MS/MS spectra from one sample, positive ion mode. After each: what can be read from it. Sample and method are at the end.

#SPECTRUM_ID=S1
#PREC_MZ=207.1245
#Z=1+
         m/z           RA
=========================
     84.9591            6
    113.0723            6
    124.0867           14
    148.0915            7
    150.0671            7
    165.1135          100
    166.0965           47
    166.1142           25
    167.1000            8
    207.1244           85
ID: Composition C10H15N4O+; not identified further. RT 422 s.
Annotated peaks: 124.0867 = C6H10N3+ (C4H5NO lost); 165.1135 = C8H13N4+ (C2H2O lost); 166.0965 = C8H12N3O+ (C2H3N lost); 207.1244 = C10H15N4O+ (precursor)

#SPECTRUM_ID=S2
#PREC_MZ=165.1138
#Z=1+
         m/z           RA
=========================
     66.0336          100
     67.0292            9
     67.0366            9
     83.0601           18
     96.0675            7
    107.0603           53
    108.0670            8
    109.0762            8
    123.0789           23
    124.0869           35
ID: Composition C8H13N4+; not identified further. RT 429 s.
Annotated peaks: 66.0336 = C4H4N+ (C4H9N3 lost); 67.0292 = C3H3N2+ (C5H10N2 lost); 83.0601 = C4H7N2+ (C4H6N2 lost); 107.0603 = C6H7N2+ (C2H6N2 lost); 109.0762 = C6H9N2+ (C2H4N2 lost); 123.0789 = C6H9N3+•; 124.0869 = C6H10N3+ (C2H3N lost)

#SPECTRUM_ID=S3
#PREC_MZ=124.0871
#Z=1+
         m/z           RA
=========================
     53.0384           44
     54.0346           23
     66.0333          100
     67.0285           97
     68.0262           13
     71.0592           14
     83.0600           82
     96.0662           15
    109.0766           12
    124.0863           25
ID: Composition C6H10N3+; not identified further. Likely class: Diazines. RT 429 s.
Annotated peaks: 53.0384 = C4H5+ (C2H5N3 lost); 54.0346 = C3H4N+ (C3H6N2 lost); 66.0333 = C4H4N+ (C2H6N2 lost); 67.0285 = C3H3N2+ (C3H7N lost); 71.0592 = C3H7N2+ (C3H3N lost); 83.0600 = C4H7N2+ (C2H3N lost); 124.0863 = C6H10N3+ (precursor)

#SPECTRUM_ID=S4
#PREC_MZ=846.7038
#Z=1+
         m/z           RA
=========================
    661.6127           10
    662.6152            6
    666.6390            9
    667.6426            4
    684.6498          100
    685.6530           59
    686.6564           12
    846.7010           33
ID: [M+H]+ of HexCer 42:0;O4, C48H95NO10. RT 431 s.
Annotated peaks: 666.6390 = C42H84NO4+ (C6H12O6 lost); 684.6498 = C42H86NO5+ (C6H10O5 lost); 846.7010 = C48H96NO10+ (precursor)

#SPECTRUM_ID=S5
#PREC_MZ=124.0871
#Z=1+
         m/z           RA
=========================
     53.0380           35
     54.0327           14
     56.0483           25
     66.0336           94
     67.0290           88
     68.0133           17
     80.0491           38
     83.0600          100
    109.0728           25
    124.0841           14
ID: Composition C6H10N3+; not identified further. Likely class: Diazines. RT 432 s.
Annotated peaks: 53.0380 = C4H5+ (C2H5N3 lost); 54.0327 = C3H4N+ (C3H6N2 lost); 66.0336 = C4H4N+ (C2H6N2 lost); 67.0290 = C3H3N2+ (C3H7N lost); 80.0491 = C5H6N+ (CH4N2 lost); 83.0600 = C4H7N2+ (C2H3N lost)

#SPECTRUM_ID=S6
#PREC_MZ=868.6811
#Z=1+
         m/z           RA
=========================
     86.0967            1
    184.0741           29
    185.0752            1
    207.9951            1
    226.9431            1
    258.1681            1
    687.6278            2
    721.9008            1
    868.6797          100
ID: Level 3: PC 42:3 | C50H94NO8P | [M+H]+. RT 436 s.
Annotated peaks: 86.0967 = C5H12N+; 687.6278 = C45H83O4+ (C5H12NO4P lost); 868.6797 = C50H95NO8P+ (precursor)

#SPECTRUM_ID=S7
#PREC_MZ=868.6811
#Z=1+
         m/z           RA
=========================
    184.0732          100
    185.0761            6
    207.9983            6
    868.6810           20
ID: PC 42:3, C50H94NO8P, [M+H]+; phosphatidylcholine by its class-specific fragments. RT 436 s.
Annotated peaks: 184.0732 = C5H15NO4P+; 868.6810 = C50H95NO8P+ (precursor)

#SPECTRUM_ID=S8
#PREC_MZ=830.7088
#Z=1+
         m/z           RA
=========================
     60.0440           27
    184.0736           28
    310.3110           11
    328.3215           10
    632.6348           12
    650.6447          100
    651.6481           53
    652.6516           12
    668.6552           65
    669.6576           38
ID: Likely formula C48H95NO9 ([M+H]+, ion C48H96NO9+). RT 439 s.
Annotated peaks: 60.0440 = C2H6NO+; 184.0736 = C9H12O4+•; 310.3110 = C20H40NO+; 328.3215 = C20H42NO2+; 632.6348 = C42H82NO2+ (C6H14O7 lost); 650.6447 = C42H84NO3+ (C6H12O6 lost); 668.6552 = C42H86NO4+ (C6H10O5 lost)

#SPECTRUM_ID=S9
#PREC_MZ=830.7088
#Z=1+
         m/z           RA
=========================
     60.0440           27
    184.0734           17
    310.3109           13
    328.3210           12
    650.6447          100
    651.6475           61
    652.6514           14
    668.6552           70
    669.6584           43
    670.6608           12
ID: Likely formula C48H95NO9 ([M+H]+, ion C48H96NO9+). RT 441 s.
Annotated peaks: 60.0440 = C2H6NO+; 184.0734 = C9H12O4+•; 310.3109 = C20H40NO+; 328.3210 = C20H42NO2+; 650.6447 = C42H84NO3+ (C6H12O6 lost); 668.6552 = C42H86NO4+ (C6H10O5 lost)

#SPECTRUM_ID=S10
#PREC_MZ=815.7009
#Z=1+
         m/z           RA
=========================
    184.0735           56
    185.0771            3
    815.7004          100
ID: Likely formula C47H95N2O6P ([M+H]+, ion C47H96N2O6P+). Likely class: Sphingolipids. RT 444 s.
Annotated peaks: 184.0735 = C5H15NO4P+; 815.7004 = C47H96N2O6P+ (precursor)

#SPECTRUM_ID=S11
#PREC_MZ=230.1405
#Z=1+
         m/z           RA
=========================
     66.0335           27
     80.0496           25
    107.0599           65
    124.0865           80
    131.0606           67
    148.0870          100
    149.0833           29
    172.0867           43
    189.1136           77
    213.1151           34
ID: Tentative composition C12H16N5+. RT 447 s.
Annotated peaks: 66.0335 = C4H4N+ (C8H12N4 lost); 80.0496 = C5H6N+ (C7H10N4 lost); 107.0599 = C6H7N2+ (C6H9N3 lost); 124.0865 = C6H10N3+ (C6H6N2 lost); 131.0606 = C8H7N2+ (C4H9N3 lost); 148.0870 = C8H10N3+ (C4H6N2 lost); 172.0867 = C10H10N3+ (C2H6N2 lost); 189.1136 = C10H13N4+ (C2H3N lost)

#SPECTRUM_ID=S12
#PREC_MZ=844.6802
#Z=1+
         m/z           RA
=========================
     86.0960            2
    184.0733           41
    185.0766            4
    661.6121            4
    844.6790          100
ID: phosphatidylcholine; PC 40:1; C48H94NO8P; [M+H]+. Only the total of carbons and double bonds is known. RT 449 s.
Annotated peaks: 86.0960 = C5H12N+; 184.0733 = C5H15NO4P+; 661.6121 = C43H81O4+ (C5H14NO4P lost); 844.6790 = C48H95NO8P+ (precursor)

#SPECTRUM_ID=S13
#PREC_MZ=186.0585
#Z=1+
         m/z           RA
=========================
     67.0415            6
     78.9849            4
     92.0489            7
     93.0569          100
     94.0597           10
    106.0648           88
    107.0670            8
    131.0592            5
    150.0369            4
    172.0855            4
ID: Likely formula C8H11NO2S ([M+H]+, ion C8H12NO2S+). Likely class: Pyridines and derivatives. RT 450 s.
Annotated peaks: 78.9849 = CH3O2S+ (C7H9N lost); 92.0489 = C6H6N+ (C2H6O2S lost); 93.0569 = C6H7N+•; 106.0648 = C7H8N+ (CH4O2S lost); 150.0369 = C8H8NS+ (2 H2O lost)

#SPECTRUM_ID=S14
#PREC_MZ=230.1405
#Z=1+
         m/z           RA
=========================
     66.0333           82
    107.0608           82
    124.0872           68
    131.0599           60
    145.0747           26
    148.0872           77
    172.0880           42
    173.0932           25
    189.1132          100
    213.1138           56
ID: Composition C12H16N5+; not identified further. RT 455 s.
Annotated peaks: 66.0333 = C4H4N+ (C8H12N4 lost); 107.0608 = C6H7N2+ (C6H9N3 lost); 124.0872 = C6H10N3+ (C6H6N2 lost); 131.0599 = C8H7N2+ (C4H9N3 lost); 148.0872 = C8H10N3+ (C4H6N2 lost); 189.1132 = C10H13N4+ (C2H3N lost); 213.1138 = C12H13N4+ (NH3 lost)

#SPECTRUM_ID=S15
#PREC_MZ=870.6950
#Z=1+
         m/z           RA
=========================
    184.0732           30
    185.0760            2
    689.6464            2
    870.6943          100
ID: Level 3: PC 42:2 | C50H96NO8P | [M+H]+. RT 459 s.
Annotated peaks: 184.0732 = C5H15NO4P+; 870.6943 = C50H97NO8P+ (precursor)

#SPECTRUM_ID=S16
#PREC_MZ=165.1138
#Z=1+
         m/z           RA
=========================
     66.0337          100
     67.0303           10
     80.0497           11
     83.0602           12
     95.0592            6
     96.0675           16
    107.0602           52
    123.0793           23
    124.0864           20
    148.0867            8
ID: Composition C8H13N4+; not identified further. RT 460 s.
Annotated peaks: 66.0337 = C4H4N+ (C4H9N3 lost); 80.0497 = C5H6N+ (C3H7N3 lost); 83.0602 = C4H7N2+ (C4H6N2 lost); 95.0592 = C5H7N2+ (C3H6N2 lost); 107.0602 = C6H7N2+ (C2H6N2 lost); 123.0793 = C6H9N3+•; 124.0864 = C6H10N3+ (C2H3N lost); 148.0867 = C8H10N3+ (NH3 lost)

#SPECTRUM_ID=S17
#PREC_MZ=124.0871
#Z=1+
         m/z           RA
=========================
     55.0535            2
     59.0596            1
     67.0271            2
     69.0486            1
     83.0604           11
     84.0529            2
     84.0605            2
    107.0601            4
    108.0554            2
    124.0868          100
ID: Composition C6H10N3+; not identified further. RT 460 s.
Annotated peaks: 55.0535 = C4H7+ (C2H3N3 lost); 59.0596 = C2H7N2+ (C4H3N lost); 83.0604 = C4H7N2+ (C2H3N lost); 107.0601 = C6H7N2+ (NH3 lost); 108.0554 = C5H6N3+ (CH4 lost); 124.0868 = C6H10N3+ (precursor)

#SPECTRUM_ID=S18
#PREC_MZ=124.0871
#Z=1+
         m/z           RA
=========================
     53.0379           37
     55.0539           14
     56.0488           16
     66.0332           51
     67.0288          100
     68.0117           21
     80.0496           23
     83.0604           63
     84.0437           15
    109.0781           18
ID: Composition C6H10N3+; not identified further. Likely class: Diazines. RT 461 s.
Annotated peaks: 53.0379 = C4H5+ (C2H5N3 lost); 55.0539 = C4H7+ (C2H3N3 lost); 56.0488 = C3H6N+ (C3H4N2 lost); 66.0332 = C4H4N+ (C2H6N2 lost); 67.0288 = C3H3N2+ (C3H7N lost); 80.0496 = C5H6N+ (CH4N2 lost); 83.0604 = C4H7N2+ (C2H3N lost)

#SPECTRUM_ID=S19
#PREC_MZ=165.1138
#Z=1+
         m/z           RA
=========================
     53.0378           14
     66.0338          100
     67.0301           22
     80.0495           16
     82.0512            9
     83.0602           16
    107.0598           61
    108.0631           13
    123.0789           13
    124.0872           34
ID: Composition C8H13N4+; not identified further. RT 462 s.
Annotated peaks: 53.0378 = C4H5+ (C4H8N4 lost); 66.0338 = C4H4N+ (C4H9N3 lost); 80.0495 = C5H6N+ (C3H7N3 lost); 83.0602 = C4H7N2+ (C4H6N2 lost); 107.0598 = C6H7N2+ (C2H6N2 lost); 123.0789 = C6H9N3+•; 124.0872 = C6H10N3+ (C2H3N lost)

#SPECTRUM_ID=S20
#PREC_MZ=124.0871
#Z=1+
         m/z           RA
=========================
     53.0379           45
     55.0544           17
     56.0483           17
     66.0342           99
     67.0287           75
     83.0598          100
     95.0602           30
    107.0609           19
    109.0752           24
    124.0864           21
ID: Composition C6H10N3+; not identified further. Likely class: Diazines. RT 463 s.
Annotated peaks: 53.0379 = C4H5+ (C2H5N3 lost); 55.0544 = C4H7+ (C2H3N3 lost); 66.0342 = C4H4N+ (C2H6N2 lost); 67.0287 = C3H3N2+ (C3H7N lost); 83.0598 = C4H7N2+ (C2H3N lost); 95.0602 = C5H7N2+ (CH3N lost); 107.0609 = C6H7N2+ (NH3 lost); 124.0864 = C6H10N3+ (precursor)

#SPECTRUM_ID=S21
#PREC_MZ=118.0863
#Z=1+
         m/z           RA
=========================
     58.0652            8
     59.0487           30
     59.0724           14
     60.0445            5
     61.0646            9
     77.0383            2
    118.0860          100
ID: Composition C5H12NO2+; not identified further. RT 463 s.
Annotated peaks: 58.0652 = C3H8N+ (C2H4O2 lost); 59.0487 = C3H7O+ (C2H5NO lost); 60.0445 = C2H6NO+ (C3H6O lost); 61.0646 = C3H9O+ (C2H3NO lost); 118.0860 = C5H12NO2+ (precursor)
Structure candidates for C5H12NO2 [M]+, most likely first: methoxycarbonyl(trimethyl)azanium, COC(=O)[N+](C)(C)C (26%); C[N+](C)(C)COC=O (in silico) (4%); not listed (70%)

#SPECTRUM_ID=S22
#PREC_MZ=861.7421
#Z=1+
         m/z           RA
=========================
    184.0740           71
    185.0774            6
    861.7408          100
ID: Not annotated. RT 464 s.

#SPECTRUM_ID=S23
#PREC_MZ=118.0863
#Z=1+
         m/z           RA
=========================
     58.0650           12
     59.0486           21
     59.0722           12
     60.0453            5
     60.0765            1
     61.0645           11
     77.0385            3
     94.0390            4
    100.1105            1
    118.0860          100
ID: Composition C5H12NO2+; not identified further. RT 465 s.
Annotated peaks: 58.0650 = C3H8N+ (C2H4O2 lost); 59.0486 = C3H7O+ (C2H5NO lost); 61.0645 = C3H9O+ (C2H3NO lost); 118.0860 = C5H12NO2+ (precursor)
Structure candidates for C5H12NO2 [M]+, most likely first: methoxycarbonyl(trimethyl)azanium, COC(=O)[N+](C)(C)C (26%); C[N+](C)(C)COC=O (in silico) (4%); not listed (70%)

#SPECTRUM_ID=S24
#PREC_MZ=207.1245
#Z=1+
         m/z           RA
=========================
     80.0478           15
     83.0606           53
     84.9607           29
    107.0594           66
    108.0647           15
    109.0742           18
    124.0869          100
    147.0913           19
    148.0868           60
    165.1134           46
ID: Composition C10H15N4O+; not identified further. RT 466 s.
Annotated peaks: 83.0606 = C4H7N2+ (C6H8N2O lost); 107.0594 = C6H7N2+ (C4H8N2O lost); 124.0869 = C6H10N3+ (C4H5NO lost); 147.0913 = C9H11N2+ (CH4N2O lost); 148.0868 = C8H10N3+ (C2H5NO lost); 165.1134 = C8H13N4+ (C2H2O lost)

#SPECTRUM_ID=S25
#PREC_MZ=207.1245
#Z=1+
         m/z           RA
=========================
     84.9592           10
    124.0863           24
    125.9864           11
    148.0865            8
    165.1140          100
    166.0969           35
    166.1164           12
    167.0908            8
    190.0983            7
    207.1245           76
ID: Composition C10H15N4O+; not identified further. RT 467 s.
Annotated peaks: 124.0863 = C6H10N3+ (C4H5NO lost); 148.0865 = C8H10N3+ (C2H5NO lost); 165.1140 = C8H13N4+ (C2H2O lost); 166.0969 = C8H12N3O+ (C2H3N lost); 207.1245 = C10H15N4O+ (precursor)

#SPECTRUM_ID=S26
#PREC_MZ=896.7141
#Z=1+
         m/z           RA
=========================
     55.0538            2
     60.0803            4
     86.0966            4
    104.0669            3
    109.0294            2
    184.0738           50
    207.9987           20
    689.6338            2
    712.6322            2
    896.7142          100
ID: PC 44:3, C52H98NO8P, [M+H]+; phosphatidylcholine by its class-specific fragments. RT 471 s.
Annotated peaks: 55.0538 = C4H7+; 60.0803 = C3H10N+; 86.0966 = C5H12N+; 184.0738 = C5H15NO4P+; 896.7142 = C52H99NO8P+ (precursor)

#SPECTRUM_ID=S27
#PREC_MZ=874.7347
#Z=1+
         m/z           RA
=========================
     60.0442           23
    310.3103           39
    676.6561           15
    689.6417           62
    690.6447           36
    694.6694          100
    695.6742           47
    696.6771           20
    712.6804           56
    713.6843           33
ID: Likely formula C50H99NO10 ([M+H]+, ion C50H100NO10+). RT 473 s.
Annotated peaks: 60.0442 = C2H6NO+; 310.3103 = C20H40NO+; 676.6561 = C44H86NO3+ (C6H14O7 lost); 694.6694 = C44H88NO4+ (C6H12O6 lost); 712.6804 = C44H90NO5+ (C6H10O5 lost)

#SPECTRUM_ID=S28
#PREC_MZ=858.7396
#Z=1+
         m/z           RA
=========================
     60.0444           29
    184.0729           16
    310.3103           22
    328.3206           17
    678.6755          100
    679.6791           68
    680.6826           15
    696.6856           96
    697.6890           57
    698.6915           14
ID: Likely formula C50H99NO9 ([M+H]+, ion C50H100NO9+). Likely class: Sphingolipids. RT 478 s.
Annotated peaks: 60.0444 = C2H6NO+; 184.0729 = C9H12O4+•; 310.3103 = C20H40NO+; 328.3206 = C20H42NO2+; 678.6755 = C44H88NO3+ (C6H12O6 lost); 696.6856 = C44H90NO4+ (C6H10O5 lost)

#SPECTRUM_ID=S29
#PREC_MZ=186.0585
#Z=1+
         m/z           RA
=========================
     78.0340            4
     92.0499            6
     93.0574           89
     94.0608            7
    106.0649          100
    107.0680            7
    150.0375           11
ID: Likely formula C8H11NO2S ([M+H]+, ion C8H12NO2S+). Likely class: Pyridines and derivatives. RT 478 s.
Annotated peaks: 78.0340 = C5H4N+ (C3H8O2S lost); 92.0499 = C6H6N+ (C2H6O2S lost); 93.0574 = C6H7N+•; 106.0649 = C7H8N+ (CH4O2S lost); 150.0375 = C8H8NS+ (2 H2O lost)

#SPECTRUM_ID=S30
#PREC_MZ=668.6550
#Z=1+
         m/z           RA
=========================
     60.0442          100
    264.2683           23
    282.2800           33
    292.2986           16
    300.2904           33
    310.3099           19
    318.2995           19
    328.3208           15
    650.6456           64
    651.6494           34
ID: Likely formula C42H85NO4 ([M+H]+, ion C42H86NO4+). Likely class: Sphingolipids. RT 479 s.
Annotated peaks: 60.0442 = C2H6NO+; 264.2683 = C18H34N+; 292.2986 = C20H38N+; 310.3099 = C20H40NO+; 318.2995 = C18H40NO3+; 328.3208 = C20H42NO2+; 650.6456 = C42H84NO3+ (H2O lost)

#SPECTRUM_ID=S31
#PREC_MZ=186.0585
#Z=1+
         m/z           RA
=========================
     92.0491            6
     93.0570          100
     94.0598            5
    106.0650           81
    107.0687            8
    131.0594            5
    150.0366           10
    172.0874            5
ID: Likely formula C8H11NO2S ([M+H]+, ion C8H12NO2S+). Likely class: Pyridines and derivatives. RT 481 s.
Annotated peaks: 92.0491 = C6H6N+ (C2H6O2S lost); 93.0570 = C6H7N+•; 106.0650 = C7H8N+ (CH4O2S lost); 150.0366 = C8H8NS+ (2 H2O lost)

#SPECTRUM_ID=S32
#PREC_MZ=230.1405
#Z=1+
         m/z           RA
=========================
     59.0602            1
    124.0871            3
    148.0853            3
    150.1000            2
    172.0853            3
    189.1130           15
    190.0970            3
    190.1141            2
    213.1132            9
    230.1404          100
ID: Composition C12H16N5+; not identified further. Likely class: Diazines. RT 483 s.
Annotated peaks: 59.0602 = C2H7N2+ (C10H9N3 lost); 124.0871 = C6H10N3+ (C6H6N2 lost); 189.1130 = C10H13N4+ (C2H3N lost); 213.1132 = C12H13N4+ (NH3 lost); 230.1404 = C12H16N5+ (precursor)

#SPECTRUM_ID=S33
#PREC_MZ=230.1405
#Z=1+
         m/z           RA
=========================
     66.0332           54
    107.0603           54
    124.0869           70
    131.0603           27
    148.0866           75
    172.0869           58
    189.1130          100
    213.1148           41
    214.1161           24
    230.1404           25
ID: Composition C12H16N5+; not identified further. RT 486 s.
Annotated peaks: 66.0332 = C4H4N+ (C8H12N4 lost); 107.0603 = C6H7N2+ (C6H9N3 lost); 124.0869 = C6H10N3+ (C6H6N2 lost); 131.0603 = C8H7N2+ (C4H9N3 lost); 148.0866 = C8H10N3+ (C4H6N2 lost); 172.0869 = C10H10N3+ (C2H6N2 lost); 189.1130 = C10H13N4+ (C2H3N lost); 230.1404 = C12H16N5+ (precursor)

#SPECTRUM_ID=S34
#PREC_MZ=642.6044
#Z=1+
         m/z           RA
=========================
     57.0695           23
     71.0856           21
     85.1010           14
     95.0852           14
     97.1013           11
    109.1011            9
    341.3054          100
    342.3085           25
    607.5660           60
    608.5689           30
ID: Head-group and chain ions give diacylglycerol: DG 18:0_18:0, C39H76O5, [M+NH4]+. RT 489 s.
Annotated peaks: 57.0695 = C4H9+; 71.0856 = C5H11+; 85.1010 = C6H13+; 95.0852 = C7H11+; 97.1013 = C7H13+; 109.1011 = C8H13+; 341.3054 = C21H41O3+; 607.5660 = C39H75O4+ (H2O + NH3 lost)

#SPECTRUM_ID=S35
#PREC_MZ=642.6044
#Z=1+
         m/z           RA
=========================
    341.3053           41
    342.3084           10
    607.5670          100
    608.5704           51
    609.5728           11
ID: Fragments are those of a diacylglycerol. Mass fits DG 18:0_18:0, C39H76O5, as [M+NH4]+. The spectrum gives chain length, not branching or attachment site. RT 491 s.
Annotated peaks: 341.3053 = C21H41O3+; 607.5670 = C39H75O4+ (H2O + NH3 lost)

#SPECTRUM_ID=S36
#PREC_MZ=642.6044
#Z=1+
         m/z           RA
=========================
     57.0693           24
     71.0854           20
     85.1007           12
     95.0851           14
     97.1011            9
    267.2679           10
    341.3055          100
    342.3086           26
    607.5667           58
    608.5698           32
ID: Level 3: DG 18:0_18:0 | C39H76O5 | [M+NH4]+. RT 491 s.
Annotated peaks: 57.0693 = C4H9+; 71.0854 = C5H11+; 85.1007 = C6H13+; 95.0851 = C7H11+; 97.1011 = C7H13+; 267.2679 = C18H35O+; 341.3055 = C21H41O3+; 607.5667 = C39H75O4+ (H2O + NH3 lost)

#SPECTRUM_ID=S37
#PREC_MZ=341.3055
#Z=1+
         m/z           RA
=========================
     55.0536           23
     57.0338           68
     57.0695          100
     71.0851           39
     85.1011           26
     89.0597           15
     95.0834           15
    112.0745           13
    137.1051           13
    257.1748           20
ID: Composition C21H41O3+; not identified further. Likely class: Glycerolipids. Possibly formed in the source. RT 494 s.
Annotated peaks: 55.0536 = C4H7+; 57.0338 = C3H5O+; 57.0695 = C4H9+; 71.0851 = C5H11+; 85.1011 = C6H13+

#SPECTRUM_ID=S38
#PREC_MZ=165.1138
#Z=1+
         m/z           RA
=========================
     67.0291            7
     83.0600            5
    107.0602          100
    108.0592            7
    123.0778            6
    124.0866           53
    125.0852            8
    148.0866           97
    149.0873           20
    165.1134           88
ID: Composition C8H13N4+; not identified further. RT 495 s.
Annotated peaks: 67.0291 = C3H3N2+ (C5H10N2 lost); 83.0600 = C4H7N2+ (C4H6N2 lost); 107.0602 = C6H7N2+ (C2H6N2 lost); 124.0866 = C6H10N3+ (C2H3N lost); 148.0866 = C8H10N3+ (NH3 lost); 165.1134 = C8H13N4+ (precursor)

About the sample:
Method: lipidomics CSH positive MS/MS
Run type: pooled QC
Study: Metabolomics Workbench ST000354 - GNPS - Metabolite comparison of mouse gastric tissue and glands
